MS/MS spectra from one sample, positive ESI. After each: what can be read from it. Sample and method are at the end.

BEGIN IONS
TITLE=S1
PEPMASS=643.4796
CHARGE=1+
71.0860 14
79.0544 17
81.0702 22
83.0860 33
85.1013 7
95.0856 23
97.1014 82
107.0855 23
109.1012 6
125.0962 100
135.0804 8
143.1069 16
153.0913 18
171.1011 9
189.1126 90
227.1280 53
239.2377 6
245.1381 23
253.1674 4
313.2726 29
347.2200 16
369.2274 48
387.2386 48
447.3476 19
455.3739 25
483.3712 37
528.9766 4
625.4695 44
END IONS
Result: Ion C36H67O9+, likely [M+H]+ of C36H66O9; structure open. Elutes at 15.3 min.
Peaks:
  71.0860 C5H11+
  79.0544 C6H7+
  81.0702 C6H9+
  83.0860 C6H11+
  85.1013 C6H13+
  95.0856 C7H11+
  97.1014 C7H13+
  107.0855 C8H11+
  109.1012 C8H13+
  125.0962 C8H13O+
  135.0804 C9H11O+
  143.1069 C8H15O2+
  153.0913 C9H13O2+
  171.1011 C9H15O3+
  189.1126 C9H17O4+
  227.1280 C12H19O4+
  239.2377 C16H31O+
  245.1381 C12H21O5+
  313.2726 C19H37O3+
  369.2274 C20H33O6+
  387.2386 C20H35O7+
  455.3739 C27H51O5+
  625.4695 C36H65O8+ (loss of H2O)

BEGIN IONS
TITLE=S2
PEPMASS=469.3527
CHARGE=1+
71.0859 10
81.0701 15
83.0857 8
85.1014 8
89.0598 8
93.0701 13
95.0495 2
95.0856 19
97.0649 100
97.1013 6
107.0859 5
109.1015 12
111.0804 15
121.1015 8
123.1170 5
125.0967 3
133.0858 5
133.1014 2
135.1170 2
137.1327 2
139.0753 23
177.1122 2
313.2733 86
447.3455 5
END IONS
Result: Ion C27H49O6+; neutral C27H48O6, RDBE 4; structure open. Elutes at 14.1 min.
Peaks:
  71.0859 C5H11+
  81.0701 C6H9+
  83.0857 C6H11+
  85.1014 C6H13+
  93.0701 C7H9+
  95.0856 C7H11+
  97.0649 C6H9O+
  97.1013 C7H13+
  107.0859 C8H11+
  109.1015 C8H13+
  111.0804 C7H11O+
  121.1015 C9H13+
  123.1170 C9H15+
  139.0753 C8H11O2+
  313.2733 C19H37O3+

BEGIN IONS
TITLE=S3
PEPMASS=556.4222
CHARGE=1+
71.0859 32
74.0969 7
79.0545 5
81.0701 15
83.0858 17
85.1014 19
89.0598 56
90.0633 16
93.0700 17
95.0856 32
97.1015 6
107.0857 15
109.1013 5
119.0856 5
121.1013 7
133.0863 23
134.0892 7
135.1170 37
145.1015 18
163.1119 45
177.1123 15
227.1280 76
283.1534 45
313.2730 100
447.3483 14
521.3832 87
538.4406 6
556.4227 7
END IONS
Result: Ion C31H58NO7+, likely [M+NH4]+ of C31H54O7; structure open. Likely class: Glycerolipids. Elutes at 14.7 min.
Peaks:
  71.0859 C5H11+
  79.0545 C6H7+
  81.0701 C6H9+
  83.0858 C6H11+
  85.1014 C6H13+
  93.0700 C7H9+
  95.0856 C7H11+
  97.1015 C7H13+
  107.0857 C8H11+
  109.1013 C8H13+
  119.0856 C9H11+
  121.1013 C9H13+
  135.1170 C10H15+
  145.1015 C11H13+
  163.1119 C11H15O+
  227.1280 C12H19O4+
  283.1534 C15H23O5+
  313.2730 C19H37O3+
  447.3483 C28H47O4+
  521.3832 C31H53O6+ (loss of H2O + NH3)
  556.4227 C31H58NO7+ precursor

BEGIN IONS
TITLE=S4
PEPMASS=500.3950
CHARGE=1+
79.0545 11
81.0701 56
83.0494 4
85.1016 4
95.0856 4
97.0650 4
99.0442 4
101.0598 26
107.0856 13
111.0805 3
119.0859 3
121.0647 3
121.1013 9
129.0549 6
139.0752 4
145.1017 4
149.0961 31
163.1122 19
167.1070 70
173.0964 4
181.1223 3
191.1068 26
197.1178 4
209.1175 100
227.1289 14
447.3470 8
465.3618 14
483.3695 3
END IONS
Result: Composition C28H54NO6+; not identified further. Elutes at 14.6 min.
Peaks:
  79.0545 C6H7+
  81.0701 C6H9+
  95.0856 C7H11+
  97.0650 C6H9O+
  99.0442 C5H7O2+
  101.0598 C5H9O2+
  107.0856 C8H11+
  121.1013 C9H13+
  129.0549 C6H9O3+
  145.1017 C11H13+
  149.0961 C10H13O+
  163.1122 C11H15O+
  167.1070 C10H15O2+
  173.0964 C12H13O+
  191.1068 C12H15O2+
  197.1178 C11H17O3+
  209.1175 C12H17O3+
  227.1289 C12H19O4+
  447.3470 C28H47O4+ (loss of 2 H2O + NH3)

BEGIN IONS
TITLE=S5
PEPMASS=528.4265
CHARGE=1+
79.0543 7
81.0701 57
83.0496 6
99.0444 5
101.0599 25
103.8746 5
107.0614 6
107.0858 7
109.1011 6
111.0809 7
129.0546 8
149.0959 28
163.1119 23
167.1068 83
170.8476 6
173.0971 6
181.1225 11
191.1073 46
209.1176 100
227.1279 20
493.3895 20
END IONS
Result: Ion C30H58NO6+, likely [M+NH4]+ of C30H54O6; structure open. Elutes at 15.2 min.
Peaks:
  79.0543 C6H7+
  81.0701 C6H9+
  83.0496 C5H7O+
  99.0444 C5H7O2+
  101.0599 C5H9O2+
  107.0858 C8H11+
  109.1011 C8H13+
  111.0809 C7H11O+
  129.0546 C6H9O3+
  149.0959 C10H13O+
  163.1119 C11H15O+
  167.1068 C10H15O2+
  173.0971 C12H13O+
  181.1225 C11H17O2+
  191.1073 C12H15O2+
  209.1176 C12H17O3+
  227.1279 C12H19O4+
  493.3895 C30H53O5+ (loss of H2O + NH3)

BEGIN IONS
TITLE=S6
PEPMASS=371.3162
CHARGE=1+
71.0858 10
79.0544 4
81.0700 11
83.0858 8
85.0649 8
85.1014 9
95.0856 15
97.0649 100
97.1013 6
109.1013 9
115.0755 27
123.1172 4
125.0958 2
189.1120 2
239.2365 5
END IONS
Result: Ion formula probably C22H43O4+. Another ion of the same compound would help confirm this. Elutes at 14.1 min.
Peaks:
  71.0858 C5H11+
  81.0700 C6H9+
  83.0858 C6H11+
  85.0649 C5H9O+
  85.1014 C6H13+
  95.0856 C7H11+
  97.0649 C6H9O+
  97.1013 C7H13+
  109.1013 C8H13+
  115.0755 C6H11O2+
  239.2365 C16H31O+

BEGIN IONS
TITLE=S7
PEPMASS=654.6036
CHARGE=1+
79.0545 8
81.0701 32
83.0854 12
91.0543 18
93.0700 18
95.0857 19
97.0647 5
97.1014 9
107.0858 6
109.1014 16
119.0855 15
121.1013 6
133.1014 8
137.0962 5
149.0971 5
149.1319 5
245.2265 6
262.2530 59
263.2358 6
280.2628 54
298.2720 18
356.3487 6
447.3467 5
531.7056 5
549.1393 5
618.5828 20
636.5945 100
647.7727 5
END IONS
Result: Composition C40H80NO5+; not identified further. Elutes at 14.5 min.
Peaks:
  79.0545 C6H7+
  81.0701 C6H9+
  83.0854 C6H11+
  91.0543 C7H7+
  93.0700 C7H9+
  95.0857 C7H11+
  97.0647 C6H9O+
  97.1014 C7H13+
  107.0858 C8H11+
  109.1014 C8H13+
  119.0855 C9H11+
  121.1013 C9H13+
  133.1014 C10H13+
  137.0962 C9H13O+
  149.0971 C10H13O+
  149.1319 C11H17+
  245.2265 C18H29+
  262.2530 C18H32N+
  280.2628 C18H34NO+
  618.5828 C40H76NO3+ (loss of 2 H2O)
  636.5945 C40H78NO4+ (loss of H2O)

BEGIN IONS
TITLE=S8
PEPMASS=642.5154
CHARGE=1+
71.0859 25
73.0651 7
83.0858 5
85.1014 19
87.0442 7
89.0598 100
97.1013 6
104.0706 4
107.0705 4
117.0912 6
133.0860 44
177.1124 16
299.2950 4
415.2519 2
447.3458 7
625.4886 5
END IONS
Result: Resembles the [M+NH4]+ spectrum of Polidocanol (CCCCCCCCCCCCOCCOCCOCCOCCOCCOCCOCCOCCOCCO, m/z 600.4681); the precursor differs by +C3H6. 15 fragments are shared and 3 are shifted. Ion C33H72NO10+, neutral C33H68O10. Likely change: C3H6 more (longer chain). Treat the relationship as a lead only. Elutes at 14.6 min.
Peaks:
  71.0859 C5H11+
  73.0651 C4H9O+
  83.0858 C6H11+
  85.1014 C6H13+
  87.0442 C4H7O2+
  89.0598 C4H9O2+
  97.1013 C7H13+
  107.0705 C4H11O3+
  117.0912 C6H13O2+
  133.0860 C6H13O3+
  177.1124 C8H17O4+
  299.2950 C19H39O2+
  625.4886 C33H69O10+ (loss of NH3)

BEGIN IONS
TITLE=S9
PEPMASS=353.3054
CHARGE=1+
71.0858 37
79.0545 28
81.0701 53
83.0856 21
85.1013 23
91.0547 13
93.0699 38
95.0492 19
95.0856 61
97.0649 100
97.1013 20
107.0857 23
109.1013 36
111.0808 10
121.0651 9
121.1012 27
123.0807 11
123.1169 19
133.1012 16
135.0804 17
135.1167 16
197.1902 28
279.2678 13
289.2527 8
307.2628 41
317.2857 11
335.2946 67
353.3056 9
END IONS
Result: Ion formula probably C22H41O3+. Elutes at 14.0 min.
Peaks:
  71.0858 C5H11+
  79.0545 C6H7+
  81.0701 C6H9+
  83.0856 C6H11+
  85.1013 C6H13+
  91.0547 C7H7+
  93.0699 C7H9+
  95.0492 C6H7O+
  95.0856 C7H11+
  97.0649 C6H9O+
  97.1013 C7H13+
  107.0857 C8H11+
  109.1013 C8H13+
  111.0808 C7H11O+
  121.0651 C8H9O+
  121.1012 C9H13+
  123.0807 C8H11O+
  123.1169 C9H15+
  133.1012 C10H13+
  135.0804 C9H11O+
  135.1167 C10H15+
  197.1902 C13H25O+
  279.2678 C19H35O+ (loss of C3H6O2)
  289.2527 C20H33O+ (loss of C2H8O2)
  307.2628 C20H35O2+ (loss of C2H6O)
  317.2857 C22H37O+ (loss of 2 H2O)
  335.2946 C22H39O2+ (loss of H2O)
  353.3056 C22H41O3+ precursor

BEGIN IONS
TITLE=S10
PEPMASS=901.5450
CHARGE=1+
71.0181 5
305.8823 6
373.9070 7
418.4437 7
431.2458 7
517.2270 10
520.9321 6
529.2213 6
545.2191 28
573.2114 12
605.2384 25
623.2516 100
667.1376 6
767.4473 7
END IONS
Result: Ion C55H73N4O7+, likely [M+H]+ of C55H72N4O7; structure open. Elutes at 15.0 min.
Peaks:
  431.2458 C26H31N4O2+
  545.2191 C33H29N4O4+
  573.2114 C34H29N4O5+
  605.2384 C35H33N4O6+
  623.2516 C35H35N4O7+
Chance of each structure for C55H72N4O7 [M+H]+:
  C=CC1=C(C)C2=NC1=CC1=NC(=C(CC)C1=CO)C=c1[nH]c3c(c1C)C(=O)C(O)(C(=O)OC)C=3C1=NC(=C2)C(C)C1CCC(=O)OCC=C(C)CCCC(C)CCCC(C)CCCC(C)C 45%
  C=CC1=C(C)C2=NC1=CC1=NC(=CC3=NC4=C(C5=NC(=C2)C(C)C5CCC(=O)OCC=C(C)CCCC(C)CCCC(C)CCCC(C)C)C2(C(=O)OC)OOC2(O)C4=C3C)C(CC)=C1C 4%
  none of these 51%

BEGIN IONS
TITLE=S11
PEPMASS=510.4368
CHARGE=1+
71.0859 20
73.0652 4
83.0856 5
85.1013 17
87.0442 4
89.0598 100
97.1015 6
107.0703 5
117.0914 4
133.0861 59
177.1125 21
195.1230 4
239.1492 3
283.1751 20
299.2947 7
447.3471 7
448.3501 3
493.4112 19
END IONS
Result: Ion C27H60NO7+, likely [M+NH4]+ of C27H56O7; structure open. Elutes at 14.7 min.
Peaks:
  71.0859 C5H11+
  73.0652 C4H9O+
  83.0856 C6H11+
  85.1013 C6H13+
  97.1015 C7H13+
  107.0703 C4H11O3+
  283.1751 C12H27O7+
  493.4112 C27H57O7+ (loss of NH3)
Chance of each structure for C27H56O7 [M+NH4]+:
  CCCCCCCCCCCCCCCOCCOCCOCCOCCOCCOCCO 50%
  none of these 50%

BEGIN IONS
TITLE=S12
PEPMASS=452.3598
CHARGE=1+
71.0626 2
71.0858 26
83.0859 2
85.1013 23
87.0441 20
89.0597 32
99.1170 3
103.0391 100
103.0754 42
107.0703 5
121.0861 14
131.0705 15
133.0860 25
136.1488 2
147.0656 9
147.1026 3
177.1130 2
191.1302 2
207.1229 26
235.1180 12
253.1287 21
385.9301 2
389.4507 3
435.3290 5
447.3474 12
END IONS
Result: Ion C23H50NO7+, likely [M+NH4]+ of C23H46O7; structure open. Elutes at 14.4 min.
Peaks:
  71.0858 C5H11+
  85.1013 C6H13+
  87.0441 C4H7O2+
  89.0597 C4H9O2+
  103.0391 C4H7O3+
  103.0754 C5H11O2+
  107.0703 C4H11O3+
  121.0861 C5H13O3+
  131.0705 C6H11O3+
  133.0860 C6H13O3+
  147.0656 C6H11O4+
  207.1229 C9H19O5+
  235.1180 C10H19O6+
  253.1287 C10H21O7+
Chance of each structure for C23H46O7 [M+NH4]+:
  CCCCCCCCCCCCCOCCOCCOCCOCCOCC(=O)O 30%
  CCCCCCCCCCCCCOC(=O)COCCOCCOCCOCCO 18%
  none of these 52%

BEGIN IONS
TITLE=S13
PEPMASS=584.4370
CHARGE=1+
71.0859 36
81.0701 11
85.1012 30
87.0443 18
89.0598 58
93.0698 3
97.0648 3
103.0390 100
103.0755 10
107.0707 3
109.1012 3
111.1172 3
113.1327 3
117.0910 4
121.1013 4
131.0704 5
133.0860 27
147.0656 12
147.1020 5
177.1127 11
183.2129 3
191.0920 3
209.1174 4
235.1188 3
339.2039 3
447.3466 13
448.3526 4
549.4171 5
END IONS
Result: Ion C29H62NO10+, likely [M+NH4]+ of C29H58O10; structure open. Elutes at 14.3 min.
Peaks:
  71.0859 C5H11+
  81.0701 C6H9+
  85.1012 C6H13+
  87.0443 C4H7O2+
  89.0598 C4H9O2+
  103.0390 C4H7O3+
  103.0755 C5H11O2+
  117.0910 C6H13O2+
  131.0704 C6H11O3+
  133.0860 C6H13O3+
  147.0656 C6H11O4+
  147.1020 C7H15O3+
  177.1127 C8H17O4+
Chance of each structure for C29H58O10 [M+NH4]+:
  CCCCCCCCCCCCCOCCOCCOCCOCCOCCOCCOCCOCC(=O)O 50%
  none of these 50%

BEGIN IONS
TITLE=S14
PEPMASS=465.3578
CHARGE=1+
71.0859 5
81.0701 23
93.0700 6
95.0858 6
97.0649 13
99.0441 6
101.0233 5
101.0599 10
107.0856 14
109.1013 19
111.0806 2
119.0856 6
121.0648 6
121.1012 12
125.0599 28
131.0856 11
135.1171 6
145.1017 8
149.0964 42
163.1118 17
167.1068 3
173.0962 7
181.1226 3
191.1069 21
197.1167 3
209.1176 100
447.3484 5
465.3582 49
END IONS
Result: Formula C28H48O5 ([M+H]+), rings plus double bonds: 5. No structure assigned. Elutes at 14.7 min.
Peaks:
  71.0859 C5H11+
  81.0701 C6H9+
  93.0700 C7H9+
  95.0858 C7H11+
  97.0649 C6H9O+
  99.0441 C5H7O2+
  101.0233 C4H5O3+
  101.0599 C5H9O2+
  107.0856 C8H11+
  109.1013 C8H13+
  119.0856 C9H11+
  121.0648 C8H9O+
  121.1012 C9H13+
  125.0599 C7H9O2+
  131.0856 C10H11+
  135.1171 C10H15+
  145.1017 C11H13+
  149.0964 C10H13O+
  163.1118 C11H15O+
  173.0962 C12H13O+
  191.1069 C12H15O2+
  209.1176 C12H17O3+
  447.3484 C28H47O4+ (loss of H2O)
  465.3582 C28H49O5+ precursor

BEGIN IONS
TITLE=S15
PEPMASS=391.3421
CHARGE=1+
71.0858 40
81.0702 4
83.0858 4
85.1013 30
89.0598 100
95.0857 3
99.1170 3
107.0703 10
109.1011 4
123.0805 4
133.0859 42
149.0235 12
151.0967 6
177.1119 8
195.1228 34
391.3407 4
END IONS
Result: Composition C22H47O5+; not identified further. Elutes at 13.9 min.
Peaks:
  71.0858 C5H11+
  85.1013 C6H13+
  107.0703 C4H11O3+
  151.0967 C6H15O4+
  195.1228 C8H19O5+
  391.3407 C22H47O5+ precursor

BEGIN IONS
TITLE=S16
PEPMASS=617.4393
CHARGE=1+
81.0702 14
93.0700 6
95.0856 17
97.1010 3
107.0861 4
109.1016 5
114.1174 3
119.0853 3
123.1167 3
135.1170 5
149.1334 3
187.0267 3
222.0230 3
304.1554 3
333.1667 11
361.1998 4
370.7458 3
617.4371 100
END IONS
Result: Ion C35H62NaO7+, likely [M+Na]+ of C35H62O7; structure open. Likely class: Fatty Acyls. Elutes at 15.4 min.
Peaks:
  81.0702 C6H9+
  93.0700 C7H9+
  95.0856 C7H11+
  97.1010 C7H13+
  107.0861 C8H11+
  109.1016 C8H13+
  119.0853 C9H11+
  123.1167 C9H15+
  135.1170 C10H15+
  149.1334 C11H17+
  333.1667 C17H26NaO5+
  361.1998 C19H30NaO5+
  617.4371 C35H62NaO7+ precursor
Chance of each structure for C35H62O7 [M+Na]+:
  Molvizarin, CCCCCCCCCCC(O)C1CCC(C2CCC(C(O)CCCCCCCCC(O)CC3=CC(C)OC3=O)O2)O1 4%
  Annonacinone, CCCCCCCCCCCCC(O)C1CCC(C(O)CCCCC(=O)CCCCCC(O)CC2=CC(C)OC2=O)O1 4%
  mosin B, CCCCCCCCCCCCC(O)C1CCC(C(O)CCCCCC(=O)CCCCC(O)CC2=CC(C)OC2=O)O1 4%
  none of these 88%

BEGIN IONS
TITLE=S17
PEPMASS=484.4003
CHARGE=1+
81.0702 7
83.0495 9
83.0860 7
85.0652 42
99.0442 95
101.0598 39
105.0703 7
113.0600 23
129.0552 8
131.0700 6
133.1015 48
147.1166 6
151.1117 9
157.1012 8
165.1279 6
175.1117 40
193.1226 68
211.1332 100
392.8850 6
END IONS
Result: Composition C28H54NO5+; not identified further. Elutes at 15.0 min.
Peaks:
  81.0702 C6H9+
  83.0495 C5H7O+
  83.0860 C6H11+
  85.0652 C5H9O+
  99.0442 C5H7O2+
  101.0598 C5H9O2+
  105.0703 C8H9+
  113.0600 C6H9O2+
  129.0552 C6H9O3+
  131.0700 C6H11O3+
  133.1015 C10H13+
  147.1166 C11H15+
  151.1117 C10H15O+
  157.1012 C12H13+
  165.1279 C11H17O+
  175.1117 C12H15O+
  193.1226 C12H17O2+
  211.1332 C12H19O3+

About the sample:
Source: Solanum lycopersicum
Instrument: Q Exactive
Study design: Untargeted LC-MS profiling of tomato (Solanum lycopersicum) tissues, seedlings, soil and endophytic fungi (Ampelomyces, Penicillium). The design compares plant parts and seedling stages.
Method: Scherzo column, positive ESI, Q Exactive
Material: Endocarp
Extract: methanol-water (1:1)
Data set: Tomato Endophyte Positive Mode
Keywords: Tomato, Endophyte
